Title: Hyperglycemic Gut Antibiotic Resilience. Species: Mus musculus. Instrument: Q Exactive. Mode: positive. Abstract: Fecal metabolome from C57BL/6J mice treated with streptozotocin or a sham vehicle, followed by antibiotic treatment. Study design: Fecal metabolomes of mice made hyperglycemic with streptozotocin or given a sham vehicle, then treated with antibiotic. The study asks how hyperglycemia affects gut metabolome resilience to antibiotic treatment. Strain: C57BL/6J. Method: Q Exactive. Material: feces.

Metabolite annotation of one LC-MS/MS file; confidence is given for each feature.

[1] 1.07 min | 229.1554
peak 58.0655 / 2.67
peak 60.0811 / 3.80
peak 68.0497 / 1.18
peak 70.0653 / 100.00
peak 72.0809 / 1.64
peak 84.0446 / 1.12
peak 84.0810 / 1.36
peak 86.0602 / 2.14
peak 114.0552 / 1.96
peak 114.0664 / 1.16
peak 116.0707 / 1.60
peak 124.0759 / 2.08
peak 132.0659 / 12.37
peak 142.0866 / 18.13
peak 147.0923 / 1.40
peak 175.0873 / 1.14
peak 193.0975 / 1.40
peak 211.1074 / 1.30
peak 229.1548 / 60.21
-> The ion is C11H21N2O3+. Likely class: Carboxylic acids and derivatives. (p = 0.99).
Structure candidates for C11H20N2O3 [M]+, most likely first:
- Tmap, CC(C(=O)N1CCCC1C(=O)[O-])[N+](C)(C)C 0.30
- something else 0.70
Assigned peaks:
- 70.0653 = C4H8N+
- 132.0659 = C5H10NO3+ loss of C6H11N
- 142.0866 = C7H12NO2+ loss of C4H9NO
- 229.1548 = C11H21N2O3+ (precursor)

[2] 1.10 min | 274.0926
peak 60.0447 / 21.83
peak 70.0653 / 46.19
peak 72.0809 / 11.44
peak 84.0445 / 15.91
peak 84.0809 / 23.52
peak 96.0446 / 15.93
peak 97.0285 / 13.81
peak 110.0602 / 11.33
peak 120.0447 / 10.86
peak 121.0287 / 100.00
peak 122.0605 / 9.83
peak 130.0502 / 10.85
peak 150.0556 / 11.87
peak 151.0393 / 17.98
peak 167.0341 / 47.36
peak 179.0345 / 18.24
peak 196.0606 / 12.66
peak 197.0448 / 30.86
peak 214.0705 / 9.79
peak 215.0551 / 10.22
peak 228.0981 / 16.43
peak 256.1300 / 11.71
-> The ion is C11H16NO7+. (p = 1.00).
Assigned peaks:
- 60.0447 = C2H6NO+
- 70.0653 = C4H8N+
- 72.0809 = C4H10N+
- 84.0445 = C4H6NO+
- 84.0809 = C5H10N+
- 96.0446 = C5H6NO+
- 97.0285 = C5H5O2+
- 110.0602 = C6H8NO+
- 120.0447 = C7H6NO+
- 121.0287 = C7H5O2+
- 122.0605 = C7H8NO+
- 130.0502 = C5H8NO3+
- 150.0556 = C8H8NO2+
- 151.0393 = C8H7O3+
- 167.0341 = C8H7O4+
- 179.0345 = C9H7O4+ loss of C2H9NO3
- 196.0606 = C9H10NO4+ loss of C2H6O3
- 197.0448 = C9H9O5+ loss of C2H7NO2
- 214.0705 = C9H12NO5+ loss of C2H4O2
- 215.0551 = C9H11O6+ loss of C2H5NO

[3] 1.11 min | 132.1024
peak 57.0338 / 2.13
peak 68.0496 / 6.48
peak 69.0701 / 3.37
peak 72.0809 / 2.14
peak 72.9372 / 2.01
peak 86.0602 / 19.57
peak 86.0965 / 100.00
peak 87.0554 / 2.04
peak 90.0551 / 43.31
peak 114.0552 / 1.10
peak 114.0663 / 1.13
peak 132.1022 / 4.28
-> The ion is C6H14NO2+. (p = 1.00).
Assigned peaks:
- 68.0496 = C4H6N+ loss of C2H8O2
- 86.0602 = C4H8NO+ loss of C2H6O
- 86.0965 = C5H12N+ loss of CH2O2
- 90.0551 = C3H8NO2+ loss of C3H6
- 132.1022 = C6H14NO2+ (precursor)

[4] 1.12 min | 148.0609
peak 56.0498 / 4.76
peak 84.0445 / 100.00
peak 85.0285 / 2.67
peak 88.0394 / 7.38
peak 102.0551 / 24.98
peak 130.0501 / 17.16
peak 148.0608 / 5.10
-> Putatively glutamic acid (C5H9NO4, [M+H]+): C(CC(N)C(=O)O)C(=O)O.
Assigned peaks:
- 56.0498 = C3H6N+ loss of C2H4O4
- 84.0445 = C4H6NO+ loss of CH2O2 + H2O
- 85.0285 = C4H5O2+ loss of CH5NO2
- 102.0551 = C4H8NO2+ loss of CH2O2
- 130.0501 = C5H8NO3+ loss of H2O
- 148.0608 = C5H10NO4+ (precursor)

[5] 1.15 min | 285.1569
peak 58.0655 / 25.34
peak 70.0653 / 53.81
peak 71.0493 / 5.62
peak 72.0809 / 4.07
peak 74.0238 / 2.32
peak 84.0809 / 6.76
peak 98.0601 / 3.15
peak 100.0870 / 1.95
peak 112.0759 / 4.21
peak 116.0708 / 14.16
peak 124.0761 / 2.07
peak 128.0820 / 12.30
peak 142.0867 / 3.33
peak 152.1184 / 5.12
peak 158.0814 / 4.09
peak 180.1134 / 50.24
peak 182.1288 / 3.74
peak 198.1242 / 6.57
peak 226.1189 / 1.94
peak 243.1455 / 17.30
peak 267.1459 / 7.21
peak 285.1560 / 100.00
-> Likely formula C12H20N4O4 ([M+H]+, ion C12H21N4O4+). (p = 0.81).
Structure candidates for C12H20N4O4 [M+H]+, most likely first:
- CC(=O)NC(CCCN=C1NC(=O)C(C)N1C)C(=O)O (in silico) 0.13
- something else 0.87
Assigned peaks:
- 58.0655 = C3H8N+
- 70.0653 = C4H8N+
- 71.0493 = C4H7O+
- 72.0809 = C4H10N+
- 74.0238 = C2H4NO2+
- 84.0809 = C5H10N+
- 98.0601 = C5H8NO+
- 112.0759 = C6H10NO+
- 116.0708 = C5H10NO2+
- 128.0820 = C5H10N3O+
- 142.0867 = C7H12NO2+
- 152.1184 = C8H14N3+
- 158.0814 = C7H12NO3+
- 180.1134 = C9H14N3O+
- 182.1288 = C9H16N3O+
- 198.1242 = C9H16N3O2+ loss of C3H5NO2
- 243.1455 = C10H19N4O3+ loss of C2H2O
- 267.1459 = C12H19N4O3+ loss of H2O
- 285.1560 = C12H21N4O4+ (precursor)

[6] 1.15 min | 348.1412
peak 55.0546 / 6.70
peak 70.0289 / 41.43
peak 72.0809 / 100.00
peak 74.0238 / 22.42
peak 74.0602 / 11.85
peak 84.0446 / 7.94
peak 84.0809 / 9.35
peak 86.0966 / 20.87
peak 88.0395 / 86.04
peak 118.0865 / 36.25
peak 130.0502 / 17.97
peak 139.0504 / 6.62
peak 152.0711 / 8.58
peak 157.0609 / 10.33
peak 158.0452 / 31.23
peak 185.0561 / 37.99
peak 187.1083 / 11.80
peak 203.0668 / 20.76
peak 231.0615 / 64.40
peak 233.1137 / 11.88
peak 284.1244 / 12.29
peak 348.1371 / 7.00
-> Likely formula C13H21N3O8 ([M+H]+, ion C13H22N3O8+). (p = 1.00).
Structure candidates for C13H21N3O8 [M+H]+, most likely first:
- Asp-Asp-Val, CC(C)C(NC(=O)C(CC(=O)O)NC(=O)C(N)CC(=O)O)C(=O)O 0.47
- something else 0.53
Assigned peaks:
- 55.0546 = C4H7+
- 70.0289 = C3H4NO+
- 72.0809 = C4H10N+
- 74.0238 = C2H4NO2+
- 74.0602 = C3H8NO+
- 84.0446 = C4H6NO+
- 84.0809 = C5H10N+
- 86.0966 = C5H12N+
- 88.0395 = C3H6NO2+
- 118.0865 = C5H12NO2+
- 130.0502 = C5H8NO3+
- 139.0504 = C6H7N2O2+
- 152.0711 = C8H10NO2+
- 157.0609 = C6H9N2O3+
- 158.0452 = C6H8NO4+
- 185.0561 = C7H9N2O4+
- 187.1083 = C8H15N2O3+
- 203.0668 = C7H11N2O5+
- 231.0615 = C8H11N2O6+
- 233.1137 = C9H17N2O5+
- 284.1244 = C12H18N3O5+ loss of CH2O2 + H2O
- 348.1371 = C13H22N3O8+ (precursor)

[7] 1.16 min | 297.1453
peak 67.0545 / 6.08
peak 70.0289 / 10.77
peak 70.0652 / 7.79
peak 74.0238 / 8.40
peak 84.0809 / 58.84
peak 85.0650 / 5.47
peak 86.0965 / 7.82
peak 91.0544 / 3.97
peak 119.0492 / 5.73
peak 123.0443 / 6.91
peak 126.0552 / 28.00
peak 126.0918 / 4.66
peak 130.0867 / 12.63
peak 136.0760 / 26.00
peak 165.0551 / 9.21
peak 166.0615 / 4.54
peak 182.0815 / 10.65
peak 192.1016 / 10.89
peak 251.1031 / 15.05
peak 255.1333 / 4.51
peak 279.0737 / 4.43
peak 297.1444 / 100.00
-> Likely formula C14H20N2O5 ([M+H]+, ion C14H21N2O5+). Likely class: Carboxylic acids and derivatives. (p = 0.92).
Structure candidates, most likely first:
- CC(=O)NC(CCCCn1cc(O)c(=O)cc1C)C(=O)O as [M+H]+ (in silico) 0.07
- CC(=O)NC(CCCC[n+]1cc(O)cc(CO)c1)C(=O)O as [M]+ 0.04
- CC(=O)NC(CCCCn1ccc(=O)c(O)c1C)C(=O)O as [M+H]+ (in silico) 0.04
- something else 0.85
Assigned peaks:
- 67.0545 = C5H7+
- 70.0289 = C3H4NO+
- 70.0652 = C4H8N+
- 74.0238 = C2H4NO2+
- 84.0809 = C5H10N+
- 85.0650 = C5H9O+
- 86.0965 = C5H12N+
- 91.0544 = C7H7+
- 119.0492 = C8H7O+
- 123.0443 = C7H7O2+
- 126.0552 = C6H8NO2+
- 126.0918 = C7H12NO+
- 130.0867 = C6H12NO2+
- 136.0760 = C8H10NO+
- 165.0551 = C9H9O3+
- 182.0815 = C9H12NO3+
- 192.1016 = C11H14NO2+
- 251.1031 = C12H15N2O4+ loss of C2H6O
- 255.1333 = C12H19N2O4+ loss of C2H2O
- 297.1444 = C14H21N2O5+ (precursor)

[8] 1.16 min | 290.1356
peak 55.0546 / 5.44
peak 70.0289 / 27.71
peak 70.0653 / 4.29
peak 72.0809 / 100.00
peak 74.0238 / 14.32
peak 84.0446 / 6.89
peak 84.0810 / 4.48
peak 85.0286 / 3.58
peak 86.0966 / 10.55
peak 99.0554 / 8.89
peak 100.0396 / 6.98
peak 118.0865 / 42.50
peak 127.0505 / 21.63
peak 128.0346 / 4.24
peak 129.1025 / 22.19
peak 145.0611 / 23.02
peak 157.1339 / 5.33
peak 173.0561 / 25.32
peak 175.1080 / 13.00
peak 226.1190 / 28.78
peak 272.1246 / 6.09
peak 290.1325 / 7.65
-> Likely formula C11H19N3O6 ([M+H]+, ion C11H20N3O6+). (p = 0.99).
Structure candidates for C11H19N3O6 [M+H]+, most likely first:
- Asp-Gly-Val, CC(C)C(NC(=O)CNC(=O)C(N)CC(=O)O)C(=O)O 0.14
- CC(C)C(NC(=O)CNC(=O)CC(N)C(=O)O)C(=O)O (in silico) 0.04
- something else 0.82
Assigned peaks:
- 55.0546 = C4H7+
- 70.0289 = C3H4NO+
- 70.0653 = C4H8N+
- 72.0809 = C4H10N+
- 74.0238 = C2H4NO2+
- 84.0446 = C4H6NO+
- 84.0810 = C5H10N+
- 86.0966 = C5H12N+
- 99.0554 = C4H7N2O+
- 100.0396 = C4H6NO2+
- 118.0865 = C5H12NO2+
- 127.0505 = C5H7N2O2+
- 128.0346 = C5H6NO3+
- 129.1025 = C6H13N2O+
- 145.0611 = C5H9N2O3+
- 157.1339 = C8H17N2O+
- 173.0561 = C6H9N2O4+
- 175.1080 = C7H15N2O3+
- 226.1190 = C10H16N3O3+ loss of CH2O2 + H2O
- 272.1246 = C11H18N3O5+ loss of H2O
- 290.1325 = C11H20N3O6+ (precursor)

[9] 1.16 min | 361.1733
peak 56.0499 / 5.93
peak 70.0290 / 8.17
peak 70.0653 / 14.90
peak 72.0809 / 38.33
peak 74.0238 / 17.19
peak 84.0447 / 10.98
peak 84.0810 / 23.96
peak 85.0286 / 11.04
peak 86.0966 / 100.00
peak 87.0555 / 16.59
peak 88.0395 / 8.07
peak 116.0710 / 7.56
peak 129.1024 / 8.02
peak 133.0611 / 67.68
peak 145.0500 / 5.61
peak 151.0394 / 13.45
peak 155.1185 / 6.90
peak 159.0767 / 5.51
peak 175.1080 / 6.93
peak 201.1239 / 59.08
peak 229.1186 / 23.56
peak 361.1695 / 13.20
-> Likely formula C14H24N4O7 ([M+H]+, ion C14H25N4O7+). (p = 0.99).
Assigned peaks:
- 56.0499 = C3H6N+
- 70.0290 = C3H4NO+
- 70.0653 = C4H8N+
- 72.0809 = C4H10N+
- 74.0238 = C2H4NO2+
- 84.0447 = C4H6NO+
- 84.0810 = C5H10N+
- 85.0286 = C4H5O2+
- 86.0966 = C5H12N+
- 87.0555 = C3H7N2O+
- 88.0395 = C3H6NO2+
- 116.0710 = C5H10NO2+
- 129.1024 = C6H13N2O+
- 133.0611 = C4H9N2O3+
- 145.0500 = C6H9O4+
- 151.0394 = C8H7O3+
- 155.1185 = C8H15N2O+
- 159.0767 = C6H11N2O3+
- 175.1080 = C7H15N2O3+
- 201.1239 = C9H17N2O3+
- 229.1186 = C10H17N2O4+
- 361.1695 = C14H25N4O7+ (precursor)

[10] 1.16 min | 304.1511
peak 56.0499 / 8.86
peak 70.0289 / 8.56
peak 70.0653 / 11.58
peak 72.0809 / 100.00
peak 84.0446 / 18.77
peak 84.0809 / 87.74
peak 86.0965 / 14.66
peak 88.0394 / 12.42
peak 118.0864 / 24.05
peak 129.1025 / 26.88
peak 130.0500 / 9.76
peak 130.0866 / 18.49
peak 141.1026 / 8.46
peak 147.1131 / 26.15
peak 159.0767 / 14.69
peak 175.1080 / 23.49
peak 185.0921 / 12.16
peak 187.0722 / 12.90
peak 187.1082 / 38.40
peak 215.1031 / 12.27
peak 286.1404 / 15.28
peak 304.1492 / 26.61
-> Likely formula C12H21N3O6 ([M+H]+, ion C12H22N3O6+). (p = 1.00).
Assigned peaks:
- 56.0499 = C3H6N+
- 70.0289 = C3H4NO+
- 70.0653 = C4H8N+
- 72.0809 = C4H10N+
- 84.0446 = C4H6NO+
- 84.0809 = C5H10N+
- 86.0965 = C5H12N+
- 88.0394 = C3H6NO2+
- 118.0864 = C5H12NO2+
- 129.1025 = C6H13N2O+
- 130.0500 = C5H8NO3+
- 130.0866 = C6H12NO2+
- 141.1026 = C7H13N2O+
- 147.1131 = C6H15N2O2+
- 159.0767 = C6H11N2O3+
- 175.1080 = C7H15N2O3+
- 185.0921 = C8H13N2O3+
- 187.0722 = C7H11N2O4+
- 187.1082 = C8H15N2O3+
- 215.1031 = C9H15N2O4+ loss of C3H7NO2
- 286.1404 = C12H20N3O5+ loss of H2O
- 304.1492 = C12H22N3O6+ (precursor)

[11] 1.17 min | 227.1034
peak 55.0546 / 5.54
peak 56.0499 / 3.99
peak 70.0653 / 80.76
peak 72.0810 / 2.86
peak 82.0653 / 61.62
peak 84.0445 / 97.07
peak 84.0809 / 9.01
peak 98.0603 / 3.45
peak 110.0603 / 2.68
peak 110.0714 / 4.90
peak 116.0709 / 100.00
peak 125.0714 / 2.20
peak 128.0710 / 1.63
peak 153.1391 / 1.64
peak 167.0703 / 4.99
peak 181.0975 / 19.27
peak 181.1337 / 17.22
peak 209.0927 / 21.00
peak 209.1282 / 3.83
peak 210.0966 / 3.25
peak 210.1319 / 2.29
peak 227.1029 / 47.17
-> Level 3: C10H14N2O4 | [M+H]+ | PyroGlu-Pro or isomer | O=C1CCC(C(=O)N2CCCC2C(=O)O)N1.
Assigned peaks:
- 56.0499 = C3H6N+
- 70.0653 = C4H8N+
- 84.0445 = C4H6NO+
- 84.0809 = C5H10N+
- 116.0709 = C5H10NO2+
- 125.0714 = C6H9N2O+
- 181.0975 = C9H13N2O2+ loss of CH2O2
- 209.0927 = C10H13N2O3+ loss of H2O
- 227.1029 = C10H15N2O4+ (precursor)

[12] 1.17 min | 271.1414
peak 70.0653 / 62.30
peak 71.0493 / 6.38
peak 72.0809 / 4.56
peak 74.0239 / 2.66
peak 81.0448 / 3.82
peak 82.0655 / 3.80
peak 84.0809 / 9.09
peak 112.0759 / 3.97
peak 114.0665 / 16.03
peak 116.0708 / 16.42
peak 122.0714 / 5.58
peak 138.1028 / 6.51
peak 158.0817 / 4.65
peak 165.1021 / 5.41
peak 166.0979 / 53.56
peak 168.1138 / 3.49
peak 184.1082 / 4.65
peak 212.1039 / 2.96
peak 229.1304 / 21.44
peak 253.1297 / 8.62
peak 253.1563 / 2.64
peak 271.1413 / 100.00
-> Likely formula C11H18N4O4 ([M+H]+, ion C11H19N4O4+). (p = 0.96).
Structure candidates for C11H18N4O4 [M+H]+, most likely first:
- CC(=O)NC(CCCN=C1NC(=O)C(C)N1)C(=O)O (in silico) 0.16
- something else 0.84
Assigned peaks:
- 70.0653 = C4H8N+
- 71.0493 = C4H7O+
- 72.0809 = C4H10N+
- 74.0239 = C2H4NO2+
- 81.0448 = C4H5N2+
- 82.0655 = C5H8N+
- 84.0809 = C5H10N+
- 112.0759 = C6H10NO+
- 114.0665 = C4H8N3O+
- 116.0708 = C5H10NO2+
- 122.0714 = C6H8N3+
- 138.1028 = C7H12N3+
- 158.0817 = C7H12NO3+
- 165.1021 = C9H13N2O+
- 166.0979 = C8H12N3O+
- 168.1138 = C8H14N3O+
- 184.1082 = C8H14N3O2+ loss of C3H5NO2
- 212.1039 = C9H14N3O3+ loss of C2H5NO
- 229.1304 = C9H17N4O3+ loss of C2H2O
- 253.1297 = C11H17N4O3+ loss of H2O
- 271.1413 = C11H19N4O4+ (precursor)

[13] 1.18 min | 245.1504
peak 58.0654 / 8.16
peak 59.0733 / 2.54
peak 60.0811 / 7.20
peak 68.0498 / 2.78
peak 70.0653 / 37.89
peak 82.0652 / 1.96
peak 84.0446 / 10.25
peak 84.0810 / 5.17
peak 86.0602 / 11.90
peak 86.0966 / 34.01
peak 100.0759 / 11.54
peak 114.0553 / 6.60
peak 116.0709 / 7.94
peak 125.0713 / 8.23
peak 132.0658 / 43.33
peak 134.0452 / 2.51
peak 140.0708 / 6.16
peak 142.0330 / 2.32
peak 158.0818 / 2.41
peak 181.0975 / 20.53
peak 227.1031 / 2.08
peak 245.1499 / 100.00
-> Likely formula C11H20N2O4 ([M+H]+, ion C11H21N2O4+). (p = 0.79).
Structure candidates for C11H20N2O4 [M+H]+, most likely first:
- isoleucyl-hydroxyproline, CCC(C)C(N)C(=O)N1CC(O)CC1C(=O)O 0.10
- CC(C)CC(N)C(=O)N1CC(O)CC1C(=O)O 0.09
- something else 0.81
Assigned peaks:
- 58.0654 = C3H8N+
- 60.0811 = C3H10N+
- 68.0498 = C4H6N+
- 70.0653 = C4H8N+
- 82.0652 = C5H8N+
- 84.0446 = C4H6NO+
- 84.0810 = C5H10N+
- 86.0602 = C4H8NO+
- 86.0966 = C5H12N+
- 100.0759 = C5H10NO+
- 114.0553 = C5H8NO2+
- 116.0709 = C5H10NO2+
- 125.0713 = C6H9N2O+
- 132.0658 = C5H10NO3+
- 134.0452 = C4H8NO4+
- 140.0708 = C7H10NO2+
- 158.0818 = C7H12NO3+ loss of C4H9NO
- 181.0975 = C9H13N2O2+ loss of C2H8O2
- 245.1499 = C11H21N2O4+ (precursor)

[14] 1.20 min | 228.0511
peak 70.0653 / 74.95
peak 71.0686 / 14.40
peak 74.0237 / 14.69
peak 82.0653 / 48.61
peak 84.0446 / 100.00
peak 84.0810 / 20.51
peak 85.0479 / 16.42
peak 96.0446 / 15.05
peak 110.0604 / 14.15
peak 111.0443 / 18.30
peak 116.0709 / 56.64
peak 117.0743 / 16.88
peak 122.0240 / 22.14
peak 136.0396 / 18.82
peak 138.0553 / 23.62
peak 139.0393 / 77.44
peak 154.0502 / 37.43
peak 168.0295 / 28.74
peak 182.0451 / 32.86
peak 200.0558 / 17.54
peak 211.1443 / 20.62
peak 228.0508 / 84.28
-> Ion formula probably C9H10NO6+. (p = 0.76).
Assigned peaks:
- 74.0237 = C2H4NO2+
- 82.0653 = C5H8N+
- 84.0446 = C4H6NO+
- 96.0446 = C5H6NO+
- 110.0604 = C6H8NO+
- 111.0443 = C6H7O2+
- 122.0240 = C6H4NO2+
- 136.0396 = C7H6NO2+ loss of C2H4O4
- 138.0553 = C7H8NO2+ loss of C2H2O4
- 139.0393 = C7H7O3+ loss of C2H3NO3
- 154.0502 = C7H8NO3+ loss of C2H2O3
- 168.0295 = C7H6NO4+ loss of C2H4O2
- 182.0451 = C8H8NO4+ loss of CH2O2
- 200.0558 = C8H10NO5+ loss of CO
- 228.0508 = C9H10NO6+ (precursor)

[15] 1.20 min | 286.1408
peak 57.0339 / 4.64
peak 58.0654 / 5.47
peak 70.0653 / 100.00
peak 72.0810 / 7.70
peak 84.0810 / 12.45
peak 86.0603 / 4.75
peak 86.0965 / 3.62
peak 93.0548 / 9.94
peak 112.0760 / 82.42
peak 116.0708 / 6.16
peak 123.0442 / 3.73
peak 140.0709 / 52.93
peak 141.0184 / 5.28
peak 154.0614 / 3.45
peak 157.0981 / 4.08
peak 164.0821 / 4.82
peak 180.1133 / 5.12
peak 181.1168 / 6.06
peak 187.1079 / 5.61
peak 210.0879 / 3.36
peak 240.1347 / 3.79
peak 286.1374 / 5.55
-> Likely formula C12H19N3O5 ([M+H]+, ion C12H20N3O5+). (p = 0.97).
Assigned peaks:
- 57.0339 = C3H5O+
- 58.0654 = C3H8N+
- 70.0653 = C4H8N+
- 72.0810 = C4H10N+
- 84.0810 = C5H10N+
- 86.0603 = C4H8NO+
- 93.0548 = C3H9O3+
- 112.0760 = C6H10NO+
- 116.0708 = C5H10NO2+
- 140.0709 = C7H10NO2+
- 141.0184 = C6H5O4+
- 157.0981 = C7H13N2O2+
- 164.0821 = C8H10N3O+
- 180.1133 = C9H14N3O+
- 187.1079 = C8H15N2O3+ loss of C4H5NO2
- 286.1374 = C12H20N3O5+ (precursor)

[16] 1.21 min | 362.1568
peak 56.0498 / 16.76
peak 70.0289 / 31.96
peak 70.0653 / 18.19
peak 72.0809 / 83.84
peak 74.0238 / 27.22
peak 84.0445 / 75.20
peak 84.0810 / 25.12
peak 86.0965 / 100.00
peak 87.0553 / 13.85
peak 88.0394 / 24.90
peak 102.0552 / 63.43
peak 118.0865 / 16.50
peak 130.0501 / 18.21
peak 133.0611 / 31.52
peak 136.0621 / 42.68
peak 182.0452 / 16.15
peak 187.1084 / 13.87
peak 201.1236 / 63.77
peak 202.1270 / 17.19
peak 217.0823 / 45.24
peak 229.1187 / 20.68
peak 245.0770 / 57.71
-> Likely formula C14H23N3O8 ([M+H]+, ion C14H24N3O8+). (p = 0.97).
Structure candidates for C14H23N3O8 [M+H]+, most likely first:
- Asp-Glu-Val, CC(C)C(NC(=O)C(CCC(=O)O)NC(=O)C(N)CC(=O)O)C(=O)O 0.45
- something else 0.55
Assigned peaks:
- 56.0498 = C3H6N+
- 70.0289 = C3H4NO+
- 70.0653 = C4H8N+
- 72.0809 = C4H10N+
- 74.0238 = C2H4NO2+
- 84.0445 = C4H6NO+
- 84.0810 = C5H10N+
- 86.0965 = C5H12N+
- 87.0553 = C3H7N2O+
- 88.0394 = C3H6NO2+
- 102.0552 = C4H8NO2+
- 118.0865 = C5H12NO2+
- 130.0501 = C5H8NO3+
- 133.0611 = C4H9N2O3+
- 182.0452 = C8H8NO4+
- 187.1084 = C8H15N2O3+
- 201.1236 = C9H17N2O3+
- 217.0823 = C8H13N2O5+
- 229.1187 = C10H17N2O4+
- 245.0770 = C9H13N2O6+

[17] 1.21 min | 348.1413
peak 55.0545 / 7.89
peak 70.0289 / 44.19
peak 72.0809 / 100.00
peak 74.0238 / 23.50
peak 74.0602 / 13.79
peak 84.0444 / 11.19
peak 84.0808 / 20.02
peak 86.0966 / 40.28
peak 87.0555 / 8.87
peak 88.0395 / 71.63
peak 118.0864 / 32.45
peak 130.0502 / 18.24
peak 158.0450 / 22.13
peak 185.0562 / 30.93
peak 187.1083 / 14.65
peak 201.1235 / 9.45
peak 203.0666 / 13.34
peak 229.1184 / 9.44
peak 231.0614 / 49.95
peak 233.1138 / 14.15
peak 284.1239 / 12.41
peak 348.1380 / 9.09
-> Likely formula C13H21N3O8 ([M+H]+, ion C13H22N3O8+). (p = 1.00).
Structure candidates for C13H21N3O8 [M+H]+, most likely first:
- Asp-Asp-Val, CC(C)C(NC(=O)C(CC(=O)O)NC(=O)C(N)CC(=O)O)C(=O)O 0.47
- something else 0.53
Assigned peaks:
- 55.0545 = C4H7+
- 70.0289 = C3H4NO+
- 72.0809 = C4H10N+
- 74.0238 = C2H4NO2+
- 74.0602 = C3H8NO+
- 84.0444 = C4H6NO+
- 84.0808 = C5H10N+
- 86.0966 = C5H12N+
- 87.0555 = C3H7N2O+
- 88.0395 = C3H6NO2+
- 118.0864 = C5H12NO2+
- 130.0502 = C5H8NO3+
- 158.0450 = C6H8NO4+
- 185.0562 = C7H9N2O4+
- 187.1083 = C8H15N2O3+
- 201.1235 = C9H17N2O3+
- 203.0666 = C7H11N2O5+
- 229.1184 = C10H17N2O4+
- 231.0614 = C8H11N2O6+
- 233.1138 = C9H17N2O5+
- 284.1239 = C12H18N3O5+ loss of CH2O2 + H2O
- 348.1380 = C13H22N3O8+ (precursor)

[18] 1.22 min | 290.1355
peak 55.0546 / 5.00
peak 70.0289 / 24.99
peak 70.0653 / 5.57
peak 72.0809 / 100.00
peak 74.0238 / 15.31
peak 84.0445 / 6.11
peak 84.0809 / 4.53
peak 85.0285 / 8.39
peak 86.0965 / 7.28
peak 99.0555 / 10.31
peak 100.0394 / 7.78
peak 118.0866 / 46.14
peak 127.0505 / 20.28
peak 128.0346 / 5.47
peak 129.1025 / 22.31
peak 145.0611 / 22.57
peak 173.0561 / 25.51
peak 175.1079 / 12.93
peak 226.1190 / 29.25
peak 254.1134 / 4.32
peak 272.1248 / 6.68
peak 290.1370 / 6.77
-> Likely formula C11H19N3O6 ([M+H]+, ion C11H20N3O6+). (p = 0.99).
Structure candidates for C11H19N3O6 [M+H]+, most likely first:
- Asp-Gly-Val, CC(C)C(NC(=O)CNC(=O)C(N)CC(=O)O)C(=O)O 0.14
- CC(C)C(NC(=O)CNC(=O)CC(N)C(=O)O)C(=O)O (in silico) 0.04
- something else 0.82
Assigned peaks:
- 55.0546 = C4H7+
- 70.0289 = C3H4NO+
- 70.0653 = C4H8N+
- 72.0809 = C4H10N+
- 74.0238 = C2H4NO2+
- 84.0445 = C4H6NO+
- 84.0809 = C5H10N+
- 85.0285 = C4H5O2+
- 86.0965 = C5H12N+
- 99.0555 = C4H7N2O+
- 100.0394 = C4H6NO2+
- 118.0866 = C5H12NO2+
- 127.0505 = C5H7N2O2+
- 128.0346 = C5H6NO3+
- 129.1025 = C6H13N2O+
- 145.0611 = C5H9N2O3+
- 173.0561 = C6H9N2O4+
- 175.1079 = C7H15N2O3+
- 226.1190 = C10H16N3O3+ loss of CH2O2 + H2O
- 254.1134 = C11H16N3O4+ loss of 2 H2O
- 272.1248 = C11H18N3O5+ loss of H2O
- 290.1370 = C11H20N3O6+ (precursor)

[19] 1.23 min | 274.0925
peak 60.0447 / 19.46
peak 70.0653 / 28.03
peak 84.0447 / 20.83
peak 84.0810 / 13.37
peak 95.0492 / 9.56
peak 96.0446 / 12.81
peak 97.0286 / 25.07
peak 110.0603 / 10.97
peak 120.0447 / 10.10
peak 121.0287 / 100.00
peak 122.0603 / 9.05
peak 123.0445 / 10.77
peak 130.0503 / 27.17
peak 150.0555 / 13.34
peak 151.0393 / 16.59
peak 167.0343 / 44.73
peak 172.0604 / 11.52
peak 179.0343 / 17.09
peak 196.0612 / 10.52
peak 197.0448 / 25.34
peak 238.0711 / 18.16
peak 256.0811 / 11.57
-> The ion is C11H16NO7+. (p = 1.00).
Assigned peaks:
- 60.0447 = C2H6NO+
- 70.0653 = C4H8N+
- 84.0447 = C4H6NO+
- 84.0810 = C5H10N+
- 95.0492 = C6H7O+
- 96.0446 = C5H6NO+
- 97.0286 = C5H5O2+
- 110.0603 = C6H8NO+
- 120.0447 = C7H6NO+
- 121.0287 = C7H5O2+
- 122.0603 = C7H8NO+
- 123.0445 = C7H7O2+
- 130.0503 = C5H8NO3+
- 150.0555 = C8H8NO2+
- 151.0393 = C8H7O3+
- 167.0343 = C8H7O4+
- 172.0604 = C7H10NO4+
- 179.0343 = C9H7O4+ loss of C2H9NO3
- 196.0612 = C9H10NO4+ loss of C2H6O3
- 197.0448 = C9H9O5+ loss of C2H7NO2
- 238.0711 = C11H12NO5+ loss of 2 H2O
- 256.0811 = C11H14NO6+ loss of H2O

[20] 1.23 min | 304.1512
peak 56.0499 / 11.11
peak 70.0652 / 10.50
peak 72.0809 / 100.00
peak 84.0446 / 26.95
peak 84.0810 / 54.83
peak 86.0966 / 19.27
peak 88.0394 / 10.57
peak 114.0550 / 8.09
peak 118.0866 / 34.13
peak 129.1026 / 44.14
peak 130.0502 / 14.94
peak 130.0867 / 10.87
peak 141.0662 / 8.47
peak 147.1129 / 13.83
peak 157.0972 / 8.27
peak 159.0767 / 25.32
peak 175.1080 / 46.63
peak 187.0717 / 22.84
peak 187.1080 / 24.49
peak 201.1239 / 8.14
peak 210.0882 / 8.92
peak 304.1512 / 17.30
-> Likely formula C12H21N3O6 ([M+H]+, ion C12H22N3O6+). (p = 1.00).
Assigned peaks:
- 56.0499 = C3H6N+
- 70.0652 = C4H8N+
- 72.0809 = C4H10N+
- 84.0446 = C4H6NO+
- 84.0810 = C5H10N+
- 86.0966 = C5H12N+
- 88.0394 = C3H6NO2+
- 114.0550 = C5H8NO2+
- 118.0866 = C5H12NO2+
- 129.1026 = C6H13N2O+
- 130.0502 = C5H8NO3+
- 130.0867 = C6H12NO2+
- 141.0662 = C6H9N2O2+
- 147.1129 = C6H15N2O2+
- 157.0972 = C7H13N2O2+
- 159.0767 = C6H11N2O3+
- 175.1080 = C7H15N2O3+
- 187.0717 = C7H11N2O4+
- 187.1080 = C8H15N2O3+
- 201.1239 = C9H17N2O3+
- 210.0882 = C9H12N3O3+ loss of C3H10O3
- 304.1512 = C12H22N3O6+ (precursor)

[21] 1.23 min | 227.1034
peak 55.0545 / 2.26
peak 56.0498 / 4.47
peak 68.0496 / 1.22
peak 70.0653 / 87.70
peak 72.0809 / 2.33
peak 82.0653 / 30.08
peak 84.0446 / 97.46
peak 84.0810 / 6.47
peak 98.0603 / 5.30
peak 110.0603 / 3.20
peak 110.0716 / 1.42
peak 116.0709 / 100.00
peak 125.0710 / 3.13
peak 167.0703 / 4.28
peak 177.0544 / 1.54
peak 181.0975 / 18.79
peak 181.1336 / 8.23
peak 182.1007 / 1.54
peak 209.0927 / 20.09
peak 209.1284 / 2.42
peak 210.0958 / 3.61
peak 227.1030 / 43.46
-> Level 2: PyroGlu-Pro | C10H14N2O4 | [M+H]+ | O=C(O)C1CCCN1C(=O)C1CCC(=O)N1.
Assigned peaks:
- 56.0498 = C3H6N+
- 70.0653 = C4H8N+ pyrrolinium (proline/pyrrolidine immonium)
- 84.0446 = C4H6NO+
- 84.0810 = C5H10N+
- 116.0709 = C5H10NO2+
- 125.0710 = C6H9N2O+
- 181.0975 = C9H13N2O2+ loss of CH2O2
- 209.0927 = C10H13N2O3+ loss of H2O
- 227.1030 = C10H15N2O4+ (precursor)

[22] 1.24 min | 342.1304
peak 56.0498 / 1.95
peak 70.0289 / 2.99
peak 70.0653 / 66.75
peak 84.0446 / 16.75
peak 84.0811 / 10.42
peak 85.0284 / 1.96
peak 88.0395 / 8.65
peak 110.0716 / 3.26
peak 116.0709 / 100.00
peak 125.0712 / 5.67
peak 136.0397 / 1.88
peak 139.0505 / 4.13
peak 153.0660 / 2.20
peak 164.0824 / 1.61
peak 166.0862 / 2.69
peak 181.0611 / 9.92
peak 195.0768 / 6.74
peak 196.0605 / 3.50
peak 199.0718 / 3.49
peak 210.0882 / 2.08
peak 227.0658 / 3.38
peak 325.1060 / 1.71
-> Likely formula C14H19N3O7 ([M+H]+, ion C14H20N3O7+). (p = 0.90).
Structure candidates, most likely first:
- O=C(O)CC(NC(=O)C1CCC(=O)N1)C(=O)N1CCCC1C(=O)O as [M+H]+ (in silico) 0.21
- Glu-Asp-Pro, NC(CCC(=O)O)C(=O)NC(CC(=O)O)C(=O)N1CCCC1C(=O)O as [M+H-H2O]+ 0.03
- something else 0.76
Assigned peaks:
- 70.0653 = C4H8N+
- 84.0446 = C4H6NO+
- 84.0811 = C5H10N+
- 88.0395 = C3H6NO2+
- 116.0709 = C5H10NO2+
- 125.0712 = C6H9N2O+
- 139.0505 = C6H7N2O2+
- 181.0611 = C8H9N2O3+
- 195.0768 = C9H11N2O3+

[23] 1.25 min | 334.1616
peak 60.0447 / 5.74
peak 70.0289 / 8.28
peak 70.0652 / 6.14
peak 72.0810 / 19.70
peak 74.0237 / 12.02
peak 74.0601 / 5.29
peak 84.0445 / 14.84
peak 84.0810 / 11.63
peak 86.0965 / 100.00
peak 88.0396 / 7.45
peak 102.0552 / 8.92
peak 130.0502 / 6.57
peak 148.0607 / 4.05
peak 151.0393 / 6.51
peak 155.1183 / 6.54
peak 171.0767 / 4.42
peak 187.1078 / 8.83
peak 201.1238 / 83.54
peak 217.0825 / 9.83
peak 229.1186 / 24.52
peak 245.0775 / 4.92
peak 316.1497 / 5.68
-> Likely formula C13H23N3O7 ([M+H]+, ion C13H24N3O7+). (p = 0.98).
Assigned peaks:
- 60.0447 = C2H6NO+
- 70.0289 = C3H4NO+
- 70.0652 = C4H8N+
- 72.0810 = C4H10N+
- 74.0237 = C2H4NO2+
- 74.0601 = C3H8NO+
- 84.0445 = C4H6NO+
- 84.0810 = C5H10N+
- 86.0965 = C5H12N+
- 88.0396 = C3H6NO2+
- 102.0552 = C4H8NO2+
- 130.0502 = C5H8NO3+
- 148.0607 = C5H10NO4+
- 151.0393 = C8H7O3+
- 155.1183 = C8H15N2O+
- 171.0767 = C7H11N2O3+
- 187.1078 = C8H15N2O3+
- 201.1238 = C9H17N2O3+
- 217.0825 = C8H13N2O5+
- 229.1186 = C10H17N2O4+
- 245.0775 = C9H13N2O6+ loss of C4H11NO
- 316.1497 = C13H22N3O6+ loss of H2O

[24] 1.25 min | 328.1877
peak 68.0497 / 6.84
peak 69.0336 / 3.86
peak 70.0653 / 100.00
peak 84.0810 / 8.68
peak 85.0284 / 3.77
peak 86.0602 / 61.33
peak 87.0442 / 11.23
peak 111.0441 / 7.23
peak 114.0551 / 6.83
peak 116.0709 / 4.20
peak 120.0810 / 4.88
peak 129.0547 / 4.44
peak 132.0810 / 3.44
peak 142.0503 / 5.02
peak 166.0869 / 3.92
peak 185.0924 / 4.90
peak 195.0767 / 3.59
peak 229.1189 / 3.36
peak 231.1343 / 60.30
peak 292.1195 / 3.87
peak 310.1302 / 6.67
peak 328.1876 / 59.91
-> Likely formula C15H25N3O5 ([M+H]+, ion C15H26N3O5+). Likely class: Carboxylic acids and derivatives. (p = 0.97).
Structure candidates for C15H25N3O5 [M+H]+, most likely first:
- CC(C)C(NC(=O)C1CC(O)CN1C(=O)C1CCCN1)C(=O)O (in silico) 0.20
- something else 0.80
Assigned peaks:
- 68.0497 = C4H6N+
- 70.0653 = C4H8N+
- 84.0810 = C5H10N+
- 86.0602 = C4H8NO+
- 87.0442 = C4H7O2+
- 111.0441 = C6H7O2+
- 114.0551 = C5H8NO2+
- 116.0709 = C5H10NO2+
- 120.0810 = C8H10N+
- 129.0547 = C6H9O3+
- 142.0503 = C6H8NO3+
- 185.0924 = C8H13N2O3+
- 231.1343 = C10H19N2O4+ loss of C5H7NO
- 328.1876 = C15H26N3O5+ (precursor)

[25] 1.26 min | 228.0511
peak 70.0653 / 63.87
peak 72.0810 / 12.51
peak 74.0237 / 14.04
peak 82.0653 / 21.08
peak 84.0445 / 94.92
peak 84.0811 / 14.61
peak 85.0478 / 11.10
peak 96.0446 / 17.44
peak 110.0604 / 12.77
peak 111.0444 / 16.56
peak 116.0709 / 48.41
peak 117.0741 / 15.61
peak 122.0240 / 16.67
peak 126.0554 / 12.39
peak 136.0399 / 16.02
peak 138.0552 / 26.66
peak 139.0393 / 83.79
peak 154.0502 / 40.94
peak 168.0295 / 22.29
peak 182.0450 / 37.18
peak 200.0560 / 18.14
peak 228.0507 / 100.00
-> Ion formula probably C9H10NO6+. (p = 0.76).
Assigned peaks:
- 74.0237 = C2H4NO2+
- 82.0653 = C5H8N+
- 84.0445 = C4H6NO+
- 96.0446 = C5H6NO+
- 110.0604 = C6H8NO+
- 111.0444 = C6H7O2+
- 122.0240 = C6H4NO2+
- 126.0554 = C6H8NO2+
- 136.0399 = C7H6NO2+ loss of C2H4O4
- 138.0552 = C7H8NO2+ loss of C2H2O4
- 139.0393 = C7H7O3+ loss of C2H3NO3
- 154.0502 = C7H8NO3+ loss of C2H2O3
- 168.0295 = C7H6NO4+ loss of C2H4O2
- 182.0450 = C8H8NO4+ loss of CH2O2
- 200.0560 = C8H10NO5+ loss of CO
- 228.0507 = C9H10NO6+ (precursor)
